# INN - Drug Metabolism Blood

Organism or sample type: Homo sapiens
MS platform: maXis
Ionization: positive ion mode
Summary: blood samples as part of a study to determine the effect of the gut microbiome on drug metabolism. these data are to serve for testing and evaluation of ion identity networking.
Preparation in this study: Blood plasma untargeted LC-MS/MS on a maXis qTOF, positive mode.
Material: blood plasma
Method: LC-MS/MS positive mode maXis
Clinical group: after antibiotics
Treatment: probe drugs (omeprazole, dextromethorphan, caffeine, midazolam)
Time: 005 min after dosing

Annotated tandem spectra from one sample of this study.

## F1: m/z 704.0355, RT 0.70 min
strong (>30%): 644.0061
medium (5-30%): 210.0506 466.0141 484.9551 502.0762 643.8806 645.0135 [C17H20F2O22P+] 646.0135
weak (<5%): 402.6953 450.8831 470.7617 482.9411 532.9652 556.7533 577.7938 585.9724 623.0211 664.8624 685.0339
Annotation?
Level 4: C19H22F3NO22P+.

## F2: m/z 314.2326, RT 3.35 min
strong (>30%): 85.0292 [C4H5O2+] 314.2331 [C17H32NO4+ (precursor)]
medium (5-30%): 135.1147 255.1132 255.1605 [C14H23O4+]
weak (<5%): 171.1374 [C10H19O2+] 172.9814 192.9182 193.1232 201.0052 242.1136 242.9347 269.1285 270.1201 287.1339 312.3347
Identity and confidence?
The ion is C17H32NO4+.

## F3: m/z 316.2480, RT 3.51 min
strong (>30%): 85.0299 [C4H5O2+] 316.2508 [C17H34NO4+ (precursor)]
medium (5-30%): 144.1037 [C7H14NO2+] 155.1458 257.1733 [C14H25O4+]
weak (<5%): 80.9489 86.0353 120.0875 121.0689 213.0130 213.1308 214.9734 219.0753 241.1008 248.8957 252.0962 273.1245 274.1262 286.0767 287.1195 288.0895 314.2079
What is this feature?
Fragments are those of a acylcarnitine. Mass fits CAR 10:0, C17H33NO4, as [M+H]+.

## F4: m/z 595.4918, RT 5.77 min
strong (>30%): 391.3596 [C26H47O2+] 405.3738 [C27H49O2+] 435.3466 [C27H47O4+] 559.4742 [C36H63O4+] 560.4769 577.4834 [C36H65O5+] 578.4876 592.4586
medium (5-30%): 139.1131 [C9H15O+] 169.1255 185.1183 [C10H17O3+] 203.1296 [C10H19O4+] 263.2376 [C18H31O+] 277.2146 [C18H29O2+] 279.2310 [C18H31O2+] 280.2301 281.2477 [C18H33O2+] 392.3600 436.3485 561.4882 579.4927 593.4692
What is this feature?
Best ion formula, uncertain: C36H67O6+.

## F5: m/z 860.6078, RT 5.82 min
strong (>30%): 262.2527 [C18H32N+] 518.4930 [C34H64NO2+]
medium (5-30%): 126.9289 158.9859 263.2553 331.1106 [C25H15O+] 383.3537 [C24H47O3+] 472.0696 500.4844 [C34H62NO+] 501.4889 [C31H65O4+] 519.4985 536.4258 [C32H58NO5+] 536.4997 [C34H66NO3+] 537.5031 563.3492 [C28H51O11+] 743.2859 842.5919 [C46H84NO12+] 843.5908 [C46H83O13+] 843.6481 844.5968 857.1437 857.5385
What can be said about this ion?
Ion C46H86NO13+, likely [M+H]+ of C46H85NO13; structure open.
